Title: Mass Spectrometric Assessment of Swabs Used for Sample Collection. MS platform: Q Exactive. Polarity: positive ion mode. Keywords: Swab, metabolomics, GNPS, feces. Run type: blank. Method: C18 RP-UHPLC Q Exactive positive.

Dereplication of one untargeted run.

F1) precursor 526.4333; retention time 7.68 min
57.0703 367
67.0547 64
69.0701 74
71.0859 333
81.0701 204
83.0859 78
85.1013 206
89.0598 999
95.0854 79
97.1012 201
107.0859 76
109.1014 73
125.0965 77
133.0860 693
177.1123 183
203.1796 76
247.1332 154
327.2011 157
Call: Likely formula C27H56O8 ([M+NH4]+, ion C27H60NO8+).
Annotated peaks: 57.0703 C4H9+; 67.0547 C5H7+; 69.0701 C5H9+; 71.0859 C5H11+; 81.0701 C6H9+; 83.0859 C6H11+; 85.1013 C6H13+; 95.0854 C7H11+; 97.1012 C7H13+; 107.0859 C8H11+; 109.1014 C8H13+; 125.0965 C8H13O+; 203.1796 C15H23+; 327.2011 C14H31O8+ (C13H29N lost)
Possible structures for C27H56O8 [M+NH4]+ (probability): 0.30 CCCCCCCCCCCCCOCCOCCOCCOCCOCCOCCOCCO; 0.06 CC(C)CCCCCCCCCCOCCOCCOCCOCCOCCOCCOCCO; 0.64 not listed

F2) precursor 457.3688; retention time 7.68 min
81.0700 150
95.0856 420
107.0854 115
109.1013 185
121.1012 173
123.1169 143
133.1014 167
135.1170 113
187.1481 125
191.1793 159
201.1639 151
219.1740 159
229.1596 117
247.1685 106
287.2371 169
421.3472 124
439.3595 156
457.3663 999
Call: Likely formula C30H48O3 ([M+H]+, ion C30H49O3+).
Annotated peaks: 81.0700 C6H9+; 95.0856 C7H11+; 107.0854 C8H11+; 109.1013 C8H13+; 121.1012 C9H13+; 123.1169 C9H15+; 133.1014 C10H13+; 135.1170 C10H15+; 187.1481 C14H19+; 191.1793 C14H23+; 201.1639 C15H21+; 219.1740 C15H23O+; 229.1596 C16H21O+; 247.1685 C16H23O2+; 287.2371 C20H31O+ (C10H18O2 lost); 421.3472 C30H45O+ (2 H2O lost); 457.3663 C30H49O3+ (precursor)

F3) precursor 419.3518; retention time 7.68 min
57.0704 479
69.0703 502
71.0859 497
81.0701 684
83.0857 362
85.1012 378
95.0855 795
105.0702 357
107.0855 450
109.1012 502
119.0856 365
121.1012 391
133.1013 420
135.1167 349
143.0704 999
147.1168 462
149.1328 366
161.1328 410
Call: Composition C27H47O3+; not identified further.
Annotated peaks: 57.0704 C4H9+; 69.0703 C5H9+; 71.0859 C5H11+; 81.0701 C6H9+; 83.0857 C6H11+; 85.1012 C6H13+; 95.0855 C7H11+; 105.0702 C8H9+; 107.0855 C8H11+; 109.1012 C8H13+; 119.0856 C9H11+; 121.1012 C9H13+; 133.1013 C10H13+; 135.1167 C10H15+; 143.0704 C7H11O3+; 147.1168 C11H15+; 149.1328 C11H17+; 161.1328 C12H17+

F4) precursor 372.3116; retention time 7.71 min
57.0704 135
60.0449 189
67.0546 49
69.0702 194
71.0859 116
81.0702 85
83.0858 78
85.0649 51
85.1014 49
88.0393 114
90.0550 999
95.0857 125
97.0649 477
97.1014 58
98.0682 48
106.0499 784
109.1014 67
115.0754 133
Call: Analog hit: FA 18:1 amide of serine | [M+H]+ | delta +2.0157 | +H2. Formula C21H41NO4, [M+H]+. The scaffold is a hypothesis.
Annotated peaks: 57.0704 C4H9+; 60.0449 C2H6NO+; 67.0546 C5H7+; 69.0702 C5H9+; 71.0859 C5H11+; 81.0702 C6H9+; 83.0858 C6H11+; 85.1014 C6H13+; 88.0393 C3H6NO2+; 90.0550 C3H8NO2+; 95.0857 C7H11+; 97.0649 C6H9O+; 97.1014 C7H13+; 106.0499 C3H8NO3+; 109.1014 C8H13+

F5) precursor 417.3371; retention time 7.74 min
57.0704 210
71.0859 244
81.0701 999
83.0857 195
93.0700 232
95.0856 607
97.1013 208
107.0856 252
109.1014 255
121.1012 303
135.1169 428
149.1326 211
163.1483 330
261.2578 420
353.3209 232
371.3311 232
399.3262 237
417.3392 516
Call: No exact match. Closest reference: cholestan-6-oxo-3,5-diol (LMST01010126), CC(C)CCCC(C)C1CCC2C3CC(=O)C4(O)CC(O)CCC4(C)C3CCC12C ([M+H-H2O]+ 401.3414), shifted by +15.9949 (+O). Ion formula C27H45O3+. The formula is firmer than the structure.
Annotated peaks: 57.0704 C4H9+; 71.0859 C5H11+; 81.0701 C6H9+; 83.0857 C6H11+; 93.0700 C7H9+; 95.0856 C7H11+; 97.1013 C7H13+; 107.0856 C8H11+; 109.1014 C8H13+; 121.1012 C9H13+; 135.1169 C10H15+; 149.1326 C11H17+; 163.1483 C12H19+; 399.3262 C27H43O2+ (H2O lost); 417.3392 C27H45O3+ (precursor)

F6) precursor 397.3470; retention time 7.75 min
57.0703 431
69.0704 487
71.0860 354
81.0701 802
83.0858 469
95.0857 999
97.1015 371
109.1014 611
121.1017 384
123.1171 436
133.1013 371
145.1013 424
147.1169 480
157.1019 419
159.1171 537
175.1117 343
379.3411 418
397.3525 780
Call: Level 3: C28H44O | [M+H]+ | ergocalciferol or isomer | C(=CC(C)C(C)C)C(C)C1CCC2C(=CC=C3CC(O)CCC3=C)CCCC21C.
Annotated peaks: 57.0703 C4H9+; 69.0704 C5H9+; 71.0860 C5H11+; 81.0701 C6H9+; 83.0858 C6H11+; 95.0857 C7H11+; 97.1015 C7H13+; 109.1014 C8H13+; 121.1017 C9H13+; 123.1171 C9H15+; 133.1013 C10H13+; 145.1013 C11H13+; 147.1169 C11H15+; 157.1019 C12H13+; 159.1171 C12H15+

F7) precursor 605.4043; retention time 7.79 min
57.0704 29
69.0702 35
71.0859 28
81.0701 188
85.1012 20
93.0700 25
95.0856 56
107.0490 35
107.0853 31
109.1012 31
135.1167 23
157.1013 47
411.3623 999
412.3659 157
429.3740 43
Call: Likely formula C35H56O8 ([M+H]+, ion C35H57O8+). Class: Steroids and steroid derivatives.
Annotated peaks: 81.0701 C6H9+; 95.0856 C7H11+; 157.1013 C12H13+; 411.3623 C29H47O+ (C6H10O7 lost); 429.3740 C29H49O2+ (C6H8O6 lost)
Possible structures for C35H56O8 [M+H]+ (probability): 0.15 CCC(CCC(C)C1CCC2C3C(=O)C=C4CC(OC5OC(C(=O)O)C(O)C(O)C5O)CCC4(C)C3CCC12C)C(C)C (in silico); 0.85 not listed

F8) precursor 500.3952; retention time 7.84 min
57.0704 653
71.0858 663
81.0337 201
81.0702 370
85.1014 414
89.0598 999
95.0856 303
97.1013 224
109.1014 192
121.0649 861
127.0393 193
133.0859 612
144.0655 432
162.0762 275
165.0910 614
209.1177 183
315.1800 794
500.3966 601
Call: Composition C28H54NO6+; not identified further. Class: Benzene and substituted derivatives.
Annotated peaks: 57.0704 C4H9+; 71.0858 C5H11+; 81.0337 C5H5O+; 81.0702 C6H9+; 85.1014 C6H13+; 95.0856 C7H11+; 97.1013 C7H13+; 109.1014 C8H13+; 121.0649 C8H9O+; 127.0393 C6H7O3+; 162.0762 C6H12NO4+; 165.0910 C10H13O2+; 209.1177 C12H17O3+; 315.1800 C16H27O6+ (C12H27N lost); 500.3966 C28H54NO6+ (precursor)
